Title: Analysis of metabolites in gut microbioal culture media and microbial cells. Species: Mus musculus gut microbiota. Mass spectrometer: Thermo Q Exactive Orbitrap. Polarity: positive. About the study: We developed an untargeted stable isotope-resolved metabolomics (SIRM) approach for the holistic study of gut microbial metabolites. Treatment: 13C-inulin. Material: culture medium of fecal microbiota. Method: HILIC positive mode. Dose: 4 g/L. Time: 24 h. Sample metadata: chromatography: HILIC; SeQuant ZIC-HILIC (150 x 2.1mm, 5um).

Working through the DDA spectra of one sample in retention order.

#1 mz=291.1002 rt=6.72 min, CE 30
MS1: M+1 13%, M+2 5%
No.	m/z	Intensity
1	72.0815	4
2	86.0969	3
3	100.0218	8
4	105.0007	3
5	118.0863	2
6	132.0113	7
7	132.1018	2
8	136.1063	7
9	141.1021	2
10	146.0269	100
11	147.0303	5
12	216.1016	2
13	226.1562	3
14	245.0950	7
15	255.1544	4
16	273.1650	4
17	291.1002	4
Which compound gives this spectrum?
C11H19N2O5S+; most likely C11H18N2O5S as [M+H]+. No structure assigned. Likely class: Carboxylic acids and derivatives.
Ranked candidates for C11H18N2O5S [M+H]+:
- CC(C)C(NC(=O)C1CSCC(C(=O)O)N1)C(=O)O (in silico) 9%
- CC(C)C(NC(=O)C1(C)NC(C(=O)O)CS1)C(=O)O (in silico) 8%
- not listed 83%
Peak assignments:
- 72.0815 = C4H10N+
- 100.0218 = C4H6NS+
- 132.0113 = C4H6NO2S+
- 146.0269 = C5H8NO2S+
- 245.0950 = C10H17N2O3S+ (loss of CH2O2)
- 291.1002 = C11H19N2O5S+ (precursor)

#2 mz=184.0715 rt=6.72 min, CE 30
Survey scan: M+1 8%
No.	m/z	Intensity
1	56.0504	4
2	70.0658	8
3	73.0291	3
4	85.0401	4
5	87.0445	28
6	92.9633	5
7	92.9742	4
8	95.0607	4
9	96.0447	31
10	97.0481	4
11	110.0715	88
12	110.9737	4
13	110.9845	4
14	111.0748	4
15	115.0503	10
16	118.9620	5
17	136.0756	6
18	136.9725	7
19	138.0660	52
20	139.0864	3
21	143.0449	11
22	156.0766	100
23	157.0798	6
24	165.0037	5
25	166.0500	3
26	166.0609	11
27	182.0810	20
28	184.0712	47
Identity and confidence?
Ion formula C7H10N3O3+; adduct and structure open. Likely class: Carboxylic acids and derivatives.
Peak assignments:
- 70.0658 = C4H8N+
- 87.0445 = C4H7O2+ (loss of C3H3N3O)
- 96.0447 = C5H6NO+ (loss of C2H4N2O2)
- 110.0715 = C5H8N3+ (loss of C2H2O3)
- 115.0503 = C4H7N2O2+ (loss of C3H3NO)
- 138.0660 = C6H8N3O+ (loss of CH2O2)
- 143.0449 = C5H7N2O3+ (loss of C2H3N)
- 156.0766 = C6H10N3O2+ (loss of CO)
- 166.0609 = C7H8N3O2+ (loss of H2O)
- 184.0712 = C7H10N3O3+ (precursor)

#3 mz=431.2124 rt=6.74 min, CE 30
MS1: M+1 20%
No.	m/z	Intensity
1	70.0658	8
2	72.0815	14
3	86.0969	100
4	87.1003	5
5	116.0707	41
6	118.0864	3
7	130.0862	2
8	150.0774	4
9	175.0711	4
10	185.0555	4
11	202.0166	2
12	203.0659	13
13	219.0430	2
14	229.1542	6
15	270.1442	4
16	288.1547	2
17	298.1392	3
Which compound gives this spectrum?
C18H31N4O8+; most likely C18H30N4O8 as [M+H]+. No structure assigned.
Ranked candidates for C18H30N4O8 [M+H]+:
- CC(C)CC(NC(=O)C(CC(=O)O)NC(=O)C(N)CO)C(=O)N1CCCC1C(=O)O (in silico) 5%
- CC(C)CC(NC(=O)C(CO)NC(=O)C(N)CC(=O)O)C(=O)N1CCCC1C(=O)O (in silico) 4%
- CCC(C)C(NC(=O)C(CO)NC(=O)C(N)CC(=O)O)C(=O)N1CCCC1C(=O)O (in silico) 4%
- CCC(C)C(NC(=O)C(CC(=O)O)NC(=O)C(N)CO)C(=O)N1CCCC1C(=O)O (in silico) 3%
- not listed 84%
Peak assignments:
- 70.0658 = C4H8N+
- 72.0815 = C4H10N+
- 86.0969 = C5H12N+
- 116.0707 = C5H10NO2+
- 175.0711 = C6H11N2O4+
- 185.0555 = C7H9N2O4+
- 203.0659 = C7H11N2O5+
- 229.1542 = C11H21N2O3+
- 270.1442 = C12H20N3O4+

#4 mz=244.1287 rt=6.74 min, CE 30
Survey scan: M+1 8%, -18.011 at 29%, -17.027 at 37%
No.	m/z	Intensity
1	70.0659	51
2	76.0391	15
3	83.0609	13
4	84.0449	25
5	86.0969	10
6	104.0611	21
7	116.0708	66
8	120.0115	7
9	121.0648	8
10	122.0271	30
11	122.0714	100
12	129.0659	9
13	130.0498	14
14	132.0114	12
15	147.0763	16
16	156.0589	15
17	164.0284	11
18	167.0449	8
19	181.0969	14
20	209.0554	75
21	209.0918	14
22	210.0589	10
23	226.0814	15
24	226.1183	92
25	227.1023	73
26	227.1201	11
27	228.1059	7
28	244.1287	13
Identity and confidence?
Ion formula C10H18N3O4+; adduct and structure open. Likely class: Carboxylic acids and derivatives.
Ranked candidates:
- PyroGlu-Pro, O=C1CCC(C(=O)N2CCCC2C(=O)O)N1 as [M+NH4]+ 19%
- glutaminylproline, NC(=O)CCC(N)C(=O)N1CCCC1C(=O)O as [M+H]+ 5%
- not listed 76%
Peak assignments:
- 70.0659 = C4H8N+
- 76.0391 = C2H6NO2+
- 83.0609 = C4H7N2+
- 84.0449 = C4H6NO+
- 86.0969 = C5H12N+
- 116.0708 = C5H10NO2+
- 121.0648 = C8H9O+
- 122.0714 = C6H8N3+
- 129.0659 = C5H9N2O2+
- 130.0498 = C5H8NO3+
- 147.0763 = C5H11N2O3+ (loss of C5H7NO)
- 167.0449 = C7H7N2O3+ (loss of C3H11NO)
- 181.0969 = C9H13N2O2+ (loss of CH5NO2)
- 209.0918 = C10H13N2O3+ (loss of H2O + NH3)
- 226.1183 = C10H16N3O3+ (loss of H2O)
- 227.1023 = C10H15N2O4+ (loss of NH3)
- 244.1287 = C10H18N3O4+ (precursor)

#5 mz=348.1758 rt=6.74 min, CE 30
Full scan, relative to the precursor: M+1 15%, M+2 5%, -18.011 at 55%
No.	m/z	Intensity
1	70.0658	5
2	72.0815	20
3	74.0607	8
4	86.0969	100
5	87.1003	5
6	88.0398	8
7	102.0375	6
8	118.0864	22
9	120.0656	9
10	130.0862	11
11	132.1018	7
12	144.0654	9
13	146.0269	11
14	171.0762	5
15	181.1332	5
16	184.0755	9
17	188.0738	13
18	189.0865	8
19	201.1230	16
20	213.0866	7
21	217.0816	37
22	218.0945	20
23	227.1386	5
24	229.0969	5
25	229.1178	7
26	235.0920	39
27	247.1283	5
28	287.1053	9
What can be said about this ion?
C14H26N3O7+; most likely C14H25N3O7 as [M+H]+. No structure assigned.
Peak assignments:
- 70.0658 = C4H8N+
- 72.0815 = C4H10N+
- 74.0607 = C3H8NO+
- 86.0969 = C5H12N+
- 88.0398 = C3H6NO2+
- 118.0864 = C5H12NO2+
- 120.0656 = C4H10NO3+
- 130.0862 = C6H12NO2+
- 132.1018 = C6H14NO2+
- 144.0654 = C6H10NO3+
- 171.0762 = C7H11N2O3+
- 181.1332 = C10H17N2O+
- 184.0755 = C12H10NO+
- 189.0865 = C7H13N2O4+
- 201.1230 = C9H17N2O3+
- 213.0866 = C9H13N2O4+
- 217.0816 = C8H13N2O5+
- 218.0945 = C13H14O3+•
- 227.1386 = C11H19N2O3+
- 229.0969 = C13H13N2O2+
- 229.1178 = C10H17N2O4+
- 235.0920 = C8H15N2O6+
- 247.1283 = C10H19N2O5+

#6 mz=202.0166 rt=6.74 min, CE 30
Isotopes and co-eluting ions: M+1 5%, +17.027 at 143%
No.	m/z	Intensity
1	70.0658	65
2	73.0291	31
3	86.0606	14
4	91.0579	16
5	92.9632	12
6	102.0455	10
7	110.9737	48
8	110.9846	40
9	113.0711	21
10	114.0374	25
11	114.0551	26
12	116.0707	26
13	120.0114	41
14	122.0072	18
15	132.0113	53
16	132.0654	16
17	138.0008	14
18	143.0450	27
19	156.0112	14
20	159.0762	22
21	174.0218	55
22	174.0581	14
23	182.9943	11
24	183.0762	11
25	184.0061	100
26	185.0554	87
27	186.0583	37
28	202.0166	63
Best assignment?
Ion formula C7H8NO4S+; adduct and structure open.
Peak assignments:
- 70.0658 = C4H8N+
- 73.0291 = C3H5O2+
- 86.0606 = C4H8NO+
- 92.9632 = CHO3S+
- 114.0374 = C5H8NS+ (loss of C2O4)
- 114.0551 = C5H8NO2+ (loss of C2O2S)
- 120.0114 = C3H6NO2S+ (loss of C4H2O2)
- 132.0113 = C4H6NO2S+ (loss of C3H2O2)
- 138.0008 = C6H4NOS+ (loss of CH2O2 + H2O)
- 156.0112 = C6H6NO2S+ (loss of CH2O2)
- 174.0218 = C6H8NO3S+ (loss of CO)
- 184.0061 = C7H6NO3S+ (loss of H2O)
- 202.0166 = C7H8NO4S+ (precursor)

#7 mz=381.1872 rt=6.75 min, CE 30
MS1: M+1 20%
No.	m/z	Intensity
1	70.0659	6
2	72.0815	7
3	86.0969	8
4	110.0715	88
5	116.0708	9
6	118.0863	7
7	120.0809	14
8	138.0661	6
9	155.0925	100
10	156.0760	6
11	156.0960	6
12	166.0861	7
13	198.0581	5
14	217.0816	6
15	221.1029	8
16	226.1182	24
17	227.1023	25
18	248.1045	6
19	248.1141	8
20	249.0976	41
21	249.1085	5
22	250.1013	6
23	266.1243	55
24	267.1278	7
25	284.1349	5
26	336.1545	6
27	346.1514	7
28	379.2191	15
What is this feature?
C16H25N6O5+; most likely C16H24N6O5 as [M+H]+. No structure assigned. Likely class: Carboxylic acids and derivatives.
Ranked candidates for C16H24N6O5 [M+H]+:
- NC(=O)CCC(NC(=O)C(N)Cc1cnc[nH]1)C(=O)N1CCCC1C(=O)O 43%
- not listed 57%
Peak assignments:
- 70.0659 = C4H8N+
- 72.0815 = C4H10N+
- 86.0969 = C5H12N+
- 110.0715 = C5H8N3+
- 116.0708 = C5H10NO2+
- 118.0863 = C5H12NO2+
- 120.0809 = C8H10N+
- 138.0661 = C6H8N3O+
- 155.0925 = C6H11N4O+
- 156.0760 = C6H10N3O2+
- 166.0861 = C9H12NO2+
- 217.0816 = C8H13N2O5+
- 221.1029 = C10H13N4O2+
- 226.1182 = C10H16N3O3+
- 227.1023 = C10H15N2O4+
- 248.1141 = C11H14N5O2+
- 249.0976 = C11H13N4O3+
- 266.1243 = C11H16N5O3+
- 284.1349 = C11H18N5O4+ (loss of C5H7NO)
- 346.1514 = C16H20N5O4+ (loss of H2O + NH3)

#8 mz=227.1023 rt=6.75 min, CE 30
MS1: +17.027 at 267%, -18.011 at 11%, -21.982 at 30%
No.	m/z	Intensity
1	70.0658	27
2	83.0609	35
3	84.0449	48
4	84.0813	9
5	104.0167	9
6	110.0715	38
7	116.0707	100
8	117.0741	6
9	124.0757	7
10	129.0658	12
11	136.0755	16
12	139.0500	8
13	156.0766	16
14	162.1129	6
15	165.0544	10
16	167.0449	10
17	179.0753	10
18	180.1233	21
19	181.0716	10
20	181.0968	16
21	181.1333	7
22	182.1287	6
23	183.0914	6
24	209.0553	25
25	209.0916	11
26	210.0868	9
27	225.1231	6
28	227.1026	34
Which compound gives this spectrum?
Ion formula C10H15N2O4+; adduct and structure open. Likely class: Carboxylic acids and derivatives. Possibly an in-source product of 4.
Peak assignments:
- 70.0658 = C4H8N+
- 83.0609 = C4H7N2+
- 84.0449 = C4H6NO+
- 84.0813 = C5H10N+
- 116.0707 = C5H10NO2+
- 124.0757 = C7H10NO+
- 129.0658 = C5H9N2O2+ (loss of C5H6O2)
- 136.0755 = C8H10NO+ (loss of C2H5NO3)
- 139.0500 = C6H7N2O2+ (loss of C4H8O2)
- 165.0544 = C9H9O3+ (loss of CH6N2O)
- 167.0449 = C7H7N2O3+ (loss of C3H8O)
- 181.0968 = C9H13N2O2+ (loss of CH2O2)
- 209.0916 = C10H13N2O3+ (loss of H2O)
- 227.1026 = C10H15N2O4+ (precursor)

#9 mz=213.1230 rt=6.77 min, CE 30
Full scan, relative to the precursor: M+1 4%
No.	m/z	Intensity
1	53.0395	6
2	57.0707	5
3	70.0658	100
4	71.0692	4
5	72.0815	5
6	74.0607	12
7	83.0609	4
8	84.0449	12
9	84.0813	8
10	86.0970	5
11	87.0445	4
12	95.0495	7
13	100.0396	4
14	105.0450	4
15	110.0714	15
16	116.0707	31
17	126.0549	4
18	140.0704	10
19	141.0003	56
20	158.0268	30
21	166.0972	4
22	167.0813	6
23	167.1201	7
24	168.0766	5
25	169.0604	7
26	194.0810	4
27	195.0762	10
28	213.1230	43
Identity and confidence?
C10H17N2O3+; most likely C10H16N2O3 as [M+H]+. No structure assigned. Likely class: Carboxylic acids and derivatives.
Ranked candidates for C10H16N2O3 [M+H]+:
- Pro-Pro, O=C(O)C1CCCN1C(=O)C1CCCN1 48%
- not listed 52%
Peak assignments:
- 53.0395 = C4H5+
- 57.0707 = C4H9+
- 70.0658 = C4H8N+
- 72.0815 = C4H10N+
- 74.0607 = C3H8NO+
- 84.0449 = C4H6NO+
- 84.0813 = C5H10N+
- 86.0970 = C5H12N+
- 95.0495 = C6H7O+
- 105.0450 = C6H5N2+
- 116.0707 = C5H10NO2+ (loss of C5H7NO)
- 140.0704 = C7H10NO2+ (loss of C3H7NO)
- 167.0813 = C8H11N2O2+ (loss of C2H6O)
- 169.0604 = C7H9N2O3+ (loss of C3H8)
- 213.1230 = C10H17N2O3+ (precursor)

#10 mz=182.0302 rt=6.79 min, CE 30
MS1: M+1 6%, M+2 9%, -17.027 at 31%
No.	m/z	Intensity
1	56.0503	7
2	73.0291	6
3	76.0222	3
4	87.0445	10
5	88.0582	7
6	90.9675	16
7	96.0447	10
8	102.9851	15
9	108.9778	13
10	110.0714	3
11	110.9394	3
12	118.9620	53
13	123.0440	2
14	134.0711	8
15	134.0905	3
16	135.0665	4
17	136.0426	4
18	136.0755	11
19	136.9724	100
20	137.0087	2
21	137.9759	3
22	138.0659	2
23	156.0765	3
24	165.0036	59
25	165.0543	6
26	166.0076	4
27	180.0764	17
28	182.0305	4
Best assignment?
Ion formula C5H12NO2S2+; adduct and structure open.
Peak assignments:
- 56.0503 = C3H6N+
- 73.0291 = C3H5O2+
- 87.0445 = C4H7O2+ (loss of CH5NS2)
- 90.9675 = C2H3S2+ (loss of C3H9NO2)
- 96.0447 = C5H6NO+ (loss of H6OS2)
- 102.9851 = C3H3O2S+ (loss of C2H9NS)
- 108.9778 = C2H5OS2+ (loss of C3H7NO)
- 118.9620 = C3H3OS2+ (loss of C2H9NO)
- 136.0426 = C4H10NO2S+ (loss of CH2S)
- 136.9724 = C3H5O2S2+ (loss of C2H7N)
- 165.0036 = C5H9O2S2+ (loss of NH3)
- 182.0305 = C5H12NO2S2+ (precursor)

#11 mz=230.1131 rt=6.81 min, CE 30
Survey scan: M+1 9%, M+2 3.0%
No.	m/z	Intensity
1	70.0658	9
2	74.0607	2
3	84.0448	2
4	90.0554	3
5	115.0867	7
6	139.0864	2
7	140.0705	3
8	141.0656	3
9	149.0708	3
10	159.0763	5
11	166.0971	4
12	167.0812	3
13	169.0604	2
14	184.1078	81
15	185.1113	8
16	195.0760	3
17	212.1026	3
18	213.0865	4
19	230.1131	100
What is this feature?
Ion formula C9H16N3O4+; adduct and structure open.
Peak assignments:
- 70.0658 = C4H8N+
- 115.0867 = C5H11N2O+
- 159.0763 = C6H11N2O3+ (loss of C3H5NO)
- 166.0971 = C8H12N3O+ (loss of CH2O2 + H2O)
- 184.1078 = C8H14N3O2+ (loss of CH2O2)
- 213.0865 = C9H13N2O4+ (loss of NH3)
- 230.1131 = C9H16N3O4+ (precursor)

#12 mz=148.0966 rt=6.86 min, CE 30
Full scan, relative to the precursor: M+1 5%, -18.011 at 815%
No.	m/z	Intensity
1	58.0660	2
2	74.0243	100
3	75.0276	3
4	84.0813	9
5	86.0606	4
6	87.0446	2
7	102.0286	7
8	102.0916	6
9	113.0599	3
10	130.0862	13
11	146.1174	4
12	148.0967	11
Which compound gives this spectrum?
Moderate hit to Hydroxyisoleucine, CC(O)C(C)C(N)C(=O)O; C6H13NO3 as [M+H]+. The formula is firmer than the structure. Compound class: Organic acids and derivatives / Carboxylic acids and derivatives.
Peak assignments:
- 58.0660 = C3H8N+ (loss of C3H6O3)
- 74.0243 = C2H4NO2+ (loss of C4H10O)
- 84.0813 = C5H10N+ (loss of CH2O2 + H2O)
- 102.0916 = C5H12NO+ (loss of CH2O2)
- 113.0599 = C6H9O2+ (loss of H2O + NH3)
- 130.0862 = C6H12NO2+ (loss of H2O)
- 148.0967 = C6H14NO3+ (precursor)

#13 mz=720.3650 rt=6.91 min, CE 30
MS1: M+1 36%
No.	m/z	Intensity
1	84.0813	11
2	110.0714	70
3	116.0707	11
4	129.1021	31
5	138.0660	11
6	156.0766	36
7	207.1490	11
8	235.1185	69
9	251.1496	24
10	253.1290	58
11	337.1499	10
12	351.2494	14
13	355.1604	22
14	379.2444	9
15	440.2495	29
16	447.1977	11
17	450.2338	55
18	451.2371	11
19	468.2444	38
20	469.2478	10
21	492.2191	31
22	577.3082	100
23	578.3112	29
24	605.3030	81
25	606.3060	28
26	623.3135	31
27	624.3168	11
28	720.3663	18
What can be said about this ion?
C32H50N9O10+; most likely C32H49N9O10 as [M+H]+. No structure assigned. Likely class: Polypeptides.
Peak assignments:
- 84.0813 = C5H10N+
- 110.0714 = C5H8N3+
- 116.0707 = C5H10NO2+
- 129.1021 = C6H13N2O+
- 138.0660 = C6H8N3O+
- 156.0766 = C6H10N3O2+
- 207.1490 = C12H19N2O+
- 492.2191 = C21H30N7O7+
- 577.3082 = C26H41N8O7+
- 605.3030 = C27H41N8O8+
- 623.3135 = C27H43N8O9+ (loss of C5H7NO)
- 720.3663 = C32H50N9O10+ (precursor)

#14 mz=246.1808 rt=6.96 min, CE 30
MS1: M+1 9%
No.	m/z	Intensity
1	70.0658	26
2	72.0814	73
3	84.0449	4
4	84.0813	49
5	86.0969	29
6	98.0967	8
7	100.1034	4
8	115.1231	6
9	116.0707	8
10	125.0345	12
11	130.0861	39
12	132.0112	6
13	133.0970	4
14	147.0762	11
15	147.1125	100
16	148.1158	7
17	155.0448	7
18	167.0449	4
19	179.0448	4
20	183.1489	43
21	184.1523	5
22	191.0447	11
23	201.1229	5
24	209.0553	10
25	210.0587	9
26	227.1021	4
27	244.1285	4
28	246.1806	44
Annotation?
C11H24N3O3+; most likely C11H23N3O3 as [M+H]+. No structure assigned. Likely class: Carboxylic acids and derivatives.
Peak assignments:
- 70.0658 = C4H8N+
- 72.0814 = C4H10N+
- 84.0813 = C5H10N+
- 86.0969 = C5H12N+
- 98.0967 = C6H12N+
- 115.1231 = C6H15N2+
- 116.0707 = C5H10NO2+
- 125.0345 = C5H5N2O2+
- 130.0861 = C6H12NO2+
- 147.0762 = C5H11N2O3+ (loss of C6H13N)
- 147.1125 = C6H15N2O2+ (loss of C5H9NO)
- 183.1489 = C10H19N2O+ (loss of CH5NO2)
- 201.1229 = C9H17N2O3+ (loss of C2H7N)
- 246.1806 = C11H24N3O3+ (precursor)

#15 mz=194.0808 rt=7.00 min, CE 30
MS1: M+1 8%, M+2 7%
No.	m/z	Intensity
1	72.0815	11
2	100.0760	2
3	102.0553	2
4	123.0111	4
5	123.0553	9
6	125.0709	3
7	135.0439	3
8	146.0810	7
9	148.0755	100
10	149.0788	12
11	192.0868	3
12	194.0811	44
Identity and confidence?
Ion formula C10H12NO3+; adduct and structure open.
Peak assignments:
- 148.0755 = C9H10NO+ (loss of CH2O2)
- 194.0811 = C10H12NO3+ (precursor)

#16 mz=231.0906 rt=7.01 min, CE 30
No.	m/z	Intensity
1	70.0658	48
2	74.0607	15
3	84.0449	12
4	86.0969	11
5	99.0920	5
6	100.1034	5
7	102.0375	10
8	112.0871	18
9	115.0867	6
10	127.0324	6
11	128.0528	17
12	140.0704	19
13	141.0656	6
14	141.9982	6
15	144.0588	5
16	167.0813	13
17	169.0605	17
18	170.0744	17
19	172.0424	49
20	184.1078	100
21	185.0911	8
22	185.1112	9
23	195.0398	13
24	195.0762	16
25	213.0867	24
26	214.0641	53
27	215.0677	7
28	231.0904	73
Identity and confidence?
C8H15N4O2S+ fits the precursor and fragments; [M+H]+ of C8H14N4O2S. Structure not assigned.
Peak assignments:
- 70.0658 = C4H8N+
- 74.0607 = C3H8NO+
- 84.0449 = C4H6NO+
- 86.0969 = C5H12N+
- 99.0920 = C5H11N2+
- 102.0375 = C4H8NS+
- 112.0871 = C5H10N3+
- 115.0867 = C5H11N2O+
- 127.0324 = C5H7N2S+
- 128.0528 = C6H10NS+
- 140.0704 = C7H10NO2+ (loss of CH5N3S)
- 141.0656 = C6H9N2O2+ (loss of C2H6N2S)
- 144.0588 = C5H10N3S+ (loss of C3H5NO2)
- 167.0813 = C8H11N2O2+ (loss of H4N2S)
- 170.0744 = C7H12N3S+ (loss of CH3NO2)
- 172.0424 = C7H10NO2S+ (loss of CH5N3)
- 184.1078 = C8H14N3O2+ (loss of HNS)
- 214.0641 = C8H12N3O2S+ (loss of NH3)
- 231.0904 = C8H15N4O2S+ (precursor)

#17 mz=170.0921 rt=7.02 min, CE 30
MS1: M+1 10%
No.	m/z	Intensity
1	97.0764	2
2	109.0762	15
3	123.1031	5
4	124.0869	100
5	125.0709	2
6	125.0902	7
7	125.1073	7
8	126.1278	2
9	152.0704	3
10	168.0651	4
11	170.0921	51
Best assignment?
Putatively 1-Methyl-L-histidine (C7H11N3O2, [M+H]+): Cn1cnc(CC(N)C(=O)O)c1 The isomer 3-methylhistidine (Cn1cncc1CC(N)C(=O)O) fits about as well. Compound class: Carboxylic acids and derivatives.
Peak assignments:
- 97.0764 = C5H9N2+ (loss of C2H3NO2)
- 109.0762 = C6H9N2+ (loss of CH3NO2)
- 124.0869 = C6H10N3+ (loss of CH2O2)
- 125.0709 = C6H9N2O+ (loss of CH3NO)
- 170.0921 = C7H12N3O2+ (precursor)

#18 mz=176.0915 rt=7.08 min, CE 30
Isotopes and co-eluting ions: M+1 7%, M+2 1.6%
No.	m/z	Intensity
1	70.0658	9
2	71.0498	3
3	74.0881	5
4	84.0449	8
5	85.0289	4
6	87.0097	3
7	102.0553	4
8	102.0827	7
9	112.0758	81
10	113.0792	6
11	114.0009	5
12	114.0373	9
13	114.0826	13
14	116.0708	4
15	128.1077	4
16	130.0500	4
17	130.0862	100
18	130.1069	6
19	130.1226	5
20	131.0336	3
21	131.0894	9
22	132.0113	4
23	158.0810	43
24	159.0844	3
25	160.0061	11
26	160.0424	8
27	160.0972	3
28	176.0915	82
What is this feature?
C7H14NO4+; most likely C7H13NO4 as [M+H]+. No structure assigned. Likely class: Carboxylic acids and derivatives.
Ranked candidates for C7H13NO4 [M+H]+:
- 2-(ethylamino)pentanedioic acid, CCNC(CCC(=O)O)C(=O)O 13%
- not listed 87%
Peak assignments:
- 70.0658 = C4H8N+
- 84.0449 = C4H6NO+ (loss of C3H8O3)
- 85.0289 = C4H5O2+ (loss of C3H9NO2)
- 102.0553 = C4H8NO2+ (loss of C3H6O2)
- 112.0758 = C6H10NO+ (loss of CH2O2 + H2O)
- 116.0708 = C5H10NO2+ (loss of C2H4O2)
- 130.0500 = C5H8NO3+ (loss of C2H6O)
- 130.0862 = C6H12NO2+ (loss of CH2O2)
- 158.0810 = C7H12NO3+ (loss of H2O)
- 176.0915 = C7H14NO4+ (precursor)

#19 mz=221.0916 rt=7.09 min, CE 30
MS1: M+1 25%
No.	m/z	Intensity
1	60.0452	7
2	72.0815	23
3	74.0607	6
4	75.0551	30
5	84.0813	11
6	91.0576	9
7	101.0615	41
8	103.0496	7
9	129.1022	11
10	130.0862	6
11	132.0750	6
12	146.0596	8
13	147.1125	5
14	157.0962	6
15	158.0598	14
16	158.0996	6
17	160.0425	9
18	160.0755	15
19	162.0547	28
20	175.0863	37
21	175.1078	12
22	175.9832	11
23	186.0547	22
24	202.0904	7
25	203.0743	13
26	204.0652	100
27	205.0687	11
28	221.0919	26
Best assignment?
Ion formula C11H13N2O3+; adduct and structure open.
Ranked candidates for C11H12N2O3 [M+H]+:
- 5-hydroxy-l-tryptophan, NC(Cc1c[nH]c2ccc(O)cc12)C(=O)O 25%
- not listed 75%
Peak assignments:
- 60.0452 = C2H6NO+
- 74.0607 = C3H8NO+
- 75.0551 = C2H7N2O+
- 84.0813 = C5H10N+
- 103.0496 = C3H7N2O2+
- 146.0596 = C9H8NO+ (loss of C2H5NO2)
- 158.0598 = C10H8NO+ (loss of CH5NO2)
- 160.0755 = C10H10NO+ (loss of CH3NO2)
- 162.0547 = C9H8NO2+ (loss of C2H5NO)
- 175.0863 = C10H11N2O+ (loss of CH2O2)
- 186.0547 = C11H8NO2+ (loss of H2O + NH3)
- 204.0652 = C11H10NO3+ (loss of NH3)
- 221.0919 = C11H13N2O3+ (precursor)

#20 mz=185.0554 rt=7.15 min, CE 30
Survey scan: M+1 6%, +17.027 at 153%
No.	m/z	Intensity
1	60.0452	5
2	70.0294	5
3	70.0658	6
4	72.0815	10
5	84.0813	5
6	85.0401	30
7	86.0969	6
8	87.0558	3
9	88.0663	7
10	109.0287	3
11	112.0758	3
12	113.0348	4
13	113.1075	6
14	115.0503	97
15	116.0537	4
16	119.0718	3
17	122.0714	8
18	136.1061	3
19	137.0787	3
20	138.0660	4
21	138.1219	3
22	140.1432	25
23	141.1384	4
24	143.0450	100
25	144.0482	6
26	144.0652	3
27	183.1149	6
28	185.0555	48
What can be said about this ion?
Ion formula C7H9N2O4+; adduct and structure open.
Peak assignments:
- 60.0452 = C2H6NO+
- 70.0294 = C3H4NO+
- 70.0658 = C4H8N+
- 85.0401 = C3H5N2O+
- 115.0503 = C4H7N2O2+ (loss of C3H2O2)
- 143.0450 = C5H7N2O3+ (loss of C2H2O)
- 185.0555 = C7H9N2O4+ (precursor)

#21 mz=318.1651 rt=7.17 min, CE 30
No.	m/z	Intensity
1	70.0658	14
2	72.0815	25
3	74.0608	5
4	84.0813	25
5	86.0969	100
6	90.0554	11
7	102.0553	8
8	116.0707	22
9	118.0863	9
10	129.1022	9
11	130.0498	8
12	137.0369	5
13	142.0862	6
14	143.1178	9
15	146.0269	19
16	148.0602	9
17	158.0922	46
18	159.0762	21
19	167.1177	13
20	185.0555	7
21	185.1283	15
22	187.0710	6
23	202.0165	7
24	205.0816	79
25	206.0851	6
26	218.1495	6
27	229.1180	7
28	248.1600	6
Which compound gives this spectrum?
C13H24N3O6+; most likely C13H23N3O6 as [M+H]+. No structure assigned.
Peak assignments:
- 70.0658 = C4H8N+
- 72.0815 = C4H10N+
- 74.0608 = C3H8NO+
- 84.0813 = C5H10N+
- 86.0969 = C5H12N+
- 90.0554 = C3H8NO2+
- 102.0553 = C4H8NO2+
- 116.0707 = C5H10NO2+
- 118.0863 = C5H12NO2+
- 129.1022 = C6H13N2O+
- 130.0498 = C5H8NO3+
- 142.0862 = C7H12NO2+
- 143.1178 = C7H15N2O+
- 148.0602 = C5H10NO4+
- 158.0922 = C6H12N3O2+
- 159.0762 = C6H11N2O3+
- 167.1177 = C9H15N2O+
- 185.0555 = C7H9N2O4+
- 185.1283 = C9H17N2O2+
- 187.0710 = C7H11N2O4+
- 205.0816 = C7H13N2O5+
- 218.1495 = C9H20N3O3+
- 229.1180 = C10H17N2O4+ (loss of C3H7NO2)
- 248.1600 = C10H22N3O4+ (loss of C3H2O2)

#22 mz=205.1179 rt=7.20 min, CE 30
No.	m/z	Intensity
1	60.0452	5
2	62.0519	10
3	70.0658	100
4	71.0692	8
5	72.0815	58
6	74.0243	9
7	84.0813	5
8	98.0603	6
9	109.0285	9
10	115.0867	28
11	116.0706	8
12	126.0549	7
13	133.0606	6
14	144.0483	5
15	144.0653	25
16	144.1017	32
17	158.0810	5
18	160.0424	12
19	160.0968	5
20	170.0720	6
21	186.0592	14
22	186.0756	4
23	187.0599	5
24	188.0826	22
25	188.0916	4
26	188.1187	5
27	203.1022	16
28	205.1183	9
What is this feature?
Ion formula C8H17N2O4+; adduct and structure open.
Peak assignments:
- 60.0452 = C2H6NO+
- 70.0658 = C4H8N+
- 72.0815 = C4H10N+
- 74.0243 = C2H4NO2+
- 84.0813 = C5H10N+
- 98.0603 = C5H8NO+
- 109.0285 = C6H5O2+ (loss of C2H12N2O2)
- 115.0867 = C5H11N2O+ (loss of C3H6O3)
- 116.0706 = C5H10NO2+ (loss of C3H7NO2)
- 126.0549 = C6H8NO2+ (loss of C2H9NO2)
- 133.0606 = C4H9N2O3+ (loss of C4H8O)
- 144.0653 = C6H10NO3+ (loss of C2H7NO)
- 144.1017 = C7H14NO2+ (loss of CH3NO2)
- 158.0810 = C7H12NO3+ (loss of CH5NO)
- 160.0968 = C7H14NO3+ (loss of CH3NO)
- 188.0916 = C8H14NO4+ (loss of NH3)
- 205.1183 = C8H17N2O4+ (precursor)
